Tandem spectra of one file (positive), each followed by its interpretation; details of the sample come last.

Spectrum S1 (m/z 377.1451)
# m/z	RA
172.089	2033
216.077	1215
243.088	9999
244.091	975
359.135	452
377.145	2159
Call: Level 3: C17H20N4O6 | [M+H]+ | Riboflavin or isomer | c1(=O)nc2n(CC(O)C(O)C(O)CO)c3cc(C)c(C)cc3nc-2c(=O)[nH]1. Compound class: Pteridines and derivatives. Eluted at 2.8 min.
Fragment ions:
243.088 = C12H11N4O2+
359.135 = C17H19N4O5+
377.145 = precursor

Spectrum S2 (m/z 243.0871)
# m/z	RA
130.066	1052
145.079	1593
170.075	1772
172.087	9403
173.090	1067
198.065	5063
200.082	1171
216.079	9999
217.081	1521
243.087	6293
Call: [M+H]+, C12H10N4O2, Cc1cc2nc3[nH]c(=O)[nH]c(=O)c3nc2cc1C, lumichrome [level 2]. Belongs to Organoheterocyclic compounds > Pteridines and derivatives. Eluted at 3.4 min.
Fragment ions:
130.066 = C9H8N+
172.087 = C10H10N3+
198.065 = C11H8N3O+
200.082 = C11H10N3O+
243.087 = precursor

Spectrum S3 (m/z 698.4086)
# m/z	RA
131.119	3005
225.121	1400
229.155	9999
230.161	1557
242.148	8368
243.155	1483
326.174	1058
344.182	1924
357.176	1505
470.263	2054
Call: Not annotated. Eluted at 3.5 min.

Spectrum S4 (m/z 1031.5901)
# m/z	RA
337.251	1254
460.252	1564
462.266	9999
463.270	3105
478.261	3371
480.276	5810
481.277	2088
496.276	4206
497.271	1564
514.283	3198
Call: Composition C52H91N2O14S2+; not identified further. Likely class: Steroids and steroid derivatives. Eluted at 4.0 min.
Candidates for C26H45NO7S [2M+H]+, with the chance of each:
0.30 taurohyocholic acid, CC(CCC(=O)NCCS(=O)(=O)O)C1CCC2C3C(O)C(O)C4CC(O)CCC4(C)C3CCC12C
0.13 Taurocholic acid, CC(CCC(=O)NCCS(=O)(=O)O)C1CCC2C3C(O)CC4CC(O)CCC4(C)C3CC(O)C12C
0.57 other

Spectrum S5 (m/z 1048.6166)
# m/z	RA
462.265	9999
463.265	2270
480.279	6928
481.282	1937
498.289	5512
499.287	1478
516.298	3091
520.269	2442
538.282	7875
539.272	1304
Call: Composition C52H94N3O14S2+; not identified further. Another ion of the same compound would help confirm this. Eluted at 4.3 min.

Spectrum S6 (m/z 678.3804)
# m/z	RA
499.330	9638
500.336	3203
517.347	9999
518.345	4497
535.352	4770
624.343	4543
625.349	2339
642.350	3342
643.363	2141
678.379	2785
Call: Not annotated. Eluted at 4.4 min.

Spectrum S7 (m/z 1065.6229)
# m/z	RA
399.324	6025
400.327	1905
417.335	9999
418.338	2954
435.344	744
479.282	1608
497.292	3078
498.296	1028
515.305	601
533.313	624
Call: Composition C54H97O16S2+; not identified further. Likely class: Steroids and steroid derivatives. Eluted at 4.8 min.
Candidates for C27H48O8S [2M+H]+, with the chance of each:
0.24 5b-Cyprinol sulfate, CC(CCCC(CO)COS(=O)(=O)O)C1CCC2C3C(O)CC4CC(O)CCC4(C)C3CC(O)C12C
0.07 CC(CCCC(CO)COS(=O)(=O)O)C1CCC2C3C(O)CC4CC(O)CCC4(C)C3C(O)CC12C
0.03 CC(CCCC(C)(O)COS(=O)(=O)O)C1CCC2C3C(O)CC4CC(O)CCC4(C)C3CC(O)C12C
0.66 other
Fragment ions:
399.324 = C27H43O2+
417.335 = C27H45O3+
435.344 = C27H47O4+

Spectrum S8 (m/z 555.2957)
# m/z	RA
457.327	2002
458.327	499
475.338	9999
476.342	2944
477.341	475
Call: Ion C27H48NaO8S+, likely [M+Na]+ of C27H48O8S; structure open. Likely class: Steroids and steroid derivatives. Eluted at 4.8 min.
Fragment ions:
457.327 = C27H46NaO4+
475.338 = C27H48NaO5+

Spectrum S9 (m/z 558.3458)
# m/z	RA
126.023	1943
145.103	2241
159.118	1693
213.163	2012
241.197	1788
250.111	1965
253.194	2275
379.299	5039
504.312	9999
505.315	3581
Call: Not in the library, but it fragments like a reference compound (CC(CCC(=O)NCCS(=O)(=O)O)C1C(O)CC2C3C(O)CC4CC(O)CCC4(C)C3CCC21C) offset by +42.0470 = +C3H6. Formula C29H51NO7S, [M+H]+. Treat the relationship as a lead only. Eluted at 4.9 min.
Fragment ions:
126.023 = C2H8NO3S+
145.103 = C8H17S+
159.118 = C12H15+
213.163 = C16H21+
250.111 = C10H20NO4S+
253.194 = C19H25+
504.312 = C29H46NO4S+

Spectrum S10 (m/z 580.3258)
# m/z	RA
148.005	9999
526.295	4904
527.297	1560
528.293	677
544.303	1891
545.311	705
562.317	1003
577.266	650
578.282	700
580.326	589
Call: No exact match. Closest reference: (((3a,7a,14a)-3,7,14-trihydroxy-24-oxocholan-24-yl)amino)ethanesulfonic acid, CC(CCC(=O)NCCS(=O)(=O)O)C1CCC2(O)C3C(O)CC4CC(O)CCC4(C)C3CCC12C ([M+Na]+ 538.2809), shifted by +42.0470 (+C3H6). So [M+Na]+ of C29H51NO7S. Treat the relationship as a lead only. Eluted at 4.9 min.
Fragment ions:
148.005 = C4H6NO3S+
528.293 = C25H47NNaO7S+
562.317 = C29H49NNaO6S+
580.326 = precursor

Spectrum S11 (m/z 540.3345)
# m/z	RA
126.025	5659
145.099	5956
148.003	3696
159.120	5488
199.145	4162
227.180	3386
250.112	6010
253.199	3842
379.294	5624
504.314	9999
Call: Composition C29H50NO6S+; not identified further. Likely class: Steroids and steroid derivatives. Eluted at 4.9 min.
Candidates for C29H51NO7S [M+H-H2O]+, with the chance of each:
0.26 CC(CCCC(C)C1CCC2C3C(O)CC4CC(O)CCC4(C)C3CC(O)C12C)C(=O)NCCS(=O)(=O)O
0.74 other
Fragment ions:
159.120 = C9H19S+
227.180 = C17H23+
250.112 = C10H20NO4S+
253.199 = C16H29S+
504.314 = C29H46NO4S+

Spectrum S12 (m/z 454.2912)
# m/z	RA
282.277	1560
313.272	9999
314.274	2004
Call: [M+H]+ of LPE 16:0, C21H44NO7P (rule-based lipid annotation). Branching and the place of the chain on the backbone are not determined. Eluted at 5.8 min.
Fragment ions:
282.277 = C18H36NO+
313.272 = C19H37O3+

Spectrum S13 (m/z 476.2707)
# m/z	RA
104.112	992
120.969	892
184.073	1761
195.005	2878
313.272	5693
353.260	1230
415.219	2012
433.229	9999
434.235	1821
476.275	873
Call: Tentative: LPE 16:0 (C21H44NO7P, [M+Na]+). Compound class: lysophosphatidylethanolamine. Eluted at 5.9 min.
Fragment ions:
120.969 = C2H2O4P+
313.272 = C19H37O3+
415.219 = C19H37NaO6P+
433.229 = C19H39NaO7P+
476.275 = precursor

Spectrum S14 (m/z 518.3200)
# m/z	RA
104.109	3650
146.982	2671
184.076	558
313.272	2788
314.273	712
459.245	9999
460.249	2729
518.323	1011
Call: [M+Na]+ of LPC 16:0, C24H50NO7P. Eluted at 5.9 min.
Fragment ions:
146.982 = C2H5NaO4P+
184.076 = C12H10NO+
313.272 = C19H37O3+
459.245 = C21H41NaO7P+
518.323 = precursor

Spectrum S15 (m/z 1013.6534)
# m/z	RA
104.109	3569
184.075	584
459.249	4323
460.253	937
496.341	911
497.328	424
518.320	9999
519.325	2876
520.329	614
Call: Composition C48H100N2NaO14P2+; not identified further. Likely class: Glycerophospholipids. Eluted at 5.9 min.
Fragment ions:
184.075 = C12H10NO+

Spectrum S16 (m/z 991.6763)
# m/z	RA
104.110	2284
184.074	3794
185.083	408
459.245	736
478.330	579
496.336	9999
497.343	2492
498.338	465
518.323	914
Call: Composition C48H101N2O14P2+; not identified further. Likely class: Glycerophospholipids. Eluted at 5.9 min.

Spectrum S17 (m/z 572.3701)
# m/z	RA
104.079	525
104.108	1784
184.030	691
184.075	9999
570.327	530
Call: LPC 22:4, C30H54NO7P, [M+H]+; lysophosphatidylcholine by its class-specific fragments. Eluted at 6.2 min.
Fragment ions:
104.108 = C5H14NO+
184.075 = C12H10NO+

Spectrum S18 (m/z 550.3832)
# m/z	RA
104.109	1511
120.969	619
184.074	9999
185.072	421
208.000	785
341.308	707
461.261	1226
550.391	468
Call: [M+H]+ of LPC 20:1, C28H56NO7P. Eluted at 6.6 min.
Fragment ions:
120.969 = C2H2O4P+
208.000 = C5H7NO6P+
550.391 = precursor

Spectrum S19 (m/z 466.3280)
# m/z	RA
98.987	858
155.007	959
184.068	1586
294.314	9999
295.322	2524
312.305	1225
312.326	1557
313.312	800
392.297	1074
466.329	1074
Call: Ion C23H49NO6P+, likely [M+H]+ of C23H48NO6P; structure open. Likely class: Glycerophospholipids. Eluted at 6.6 min.
Candidates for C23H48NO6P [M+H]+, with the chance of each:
0.09 CCCCCCCCC=CCCCCCCCCNCCOP(=O)(O)OCC(O)CO (in silico)
0.91 other
Fragment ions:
294.314 = C20H40N+
312.326 = C20H42NO+
313.312 = C20H41O2+
466.329 = precursor

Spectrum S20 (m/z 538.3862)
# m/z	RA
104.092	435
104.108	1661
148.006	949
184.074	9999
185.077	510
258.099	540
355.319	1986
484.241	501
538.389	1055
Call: LPC 19:0, C27H56NO7P, [M+H]+; lysophosphatidylcholine by its class-specific fragments. Eluted at 6.7 min.
Fragment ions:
104.108 = C5H14NO+
355.319 = C22H43O3+
538.389 = precursor

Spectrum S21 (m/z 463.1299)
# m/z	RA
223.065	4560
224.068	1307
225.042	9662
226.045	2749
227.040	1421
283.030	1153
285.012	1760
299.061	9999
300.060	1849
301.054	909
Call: Composition C23H22F3N2O3S+; not identified further. Eluted at 7.1 min.
Fragment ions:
223.065 = C14H8FN2+

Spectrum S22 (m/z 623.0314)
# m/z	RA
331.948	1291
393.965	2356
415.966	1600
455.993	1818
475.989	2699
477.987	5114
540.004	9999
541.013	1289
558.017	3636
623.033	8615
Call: No annotation. Eluted at 7.3 min.

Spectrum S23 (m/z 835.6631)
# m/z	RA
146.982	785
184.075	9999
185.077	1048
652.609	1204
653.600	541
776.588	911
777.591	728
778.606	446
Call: Composition C47H93N2NaO6P+; not identified further. Likely class: Sphingolipids. Eluted at 7.4 min.
Fragment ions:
146.982 = C2H5NaO4P+
776.588 = C44H84NNaO6P+
777.591 = C43H83N2NaO6P+
778.606 = C44H86NNaO6P+

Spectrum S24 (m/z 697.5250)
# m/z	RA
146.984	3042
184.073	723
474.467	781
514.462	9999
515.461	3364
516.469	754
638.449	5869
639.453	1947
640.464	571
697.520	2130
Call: [M+Na]+ of SM 32:1;O2, C37H75N2O6P. Eluted at 8.0 min.
Fragment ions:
146.984 = C4H4O4P+
638.449 = C34H66NNaO6P+
640.464 = C34H68NNaO6P+
697.520 = precursor

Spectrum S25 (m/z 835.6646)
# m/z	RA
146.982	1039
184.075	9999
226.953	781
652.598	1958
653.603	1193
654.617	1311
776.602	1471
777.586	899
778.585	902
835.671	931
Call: Composition C47H93N2NaO6P+; not identified further. Likely class: Sphingolipids. Eluted at 8.4 min.
Fragment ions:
146.982 = C2H5NaO4P+
184.075 = C12H10NO+
777.586 = C43H83N2NaO6P+
835.671 = precursor

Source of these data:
Source given for the study: animalia
Mass spectrometer: maXis
Preparation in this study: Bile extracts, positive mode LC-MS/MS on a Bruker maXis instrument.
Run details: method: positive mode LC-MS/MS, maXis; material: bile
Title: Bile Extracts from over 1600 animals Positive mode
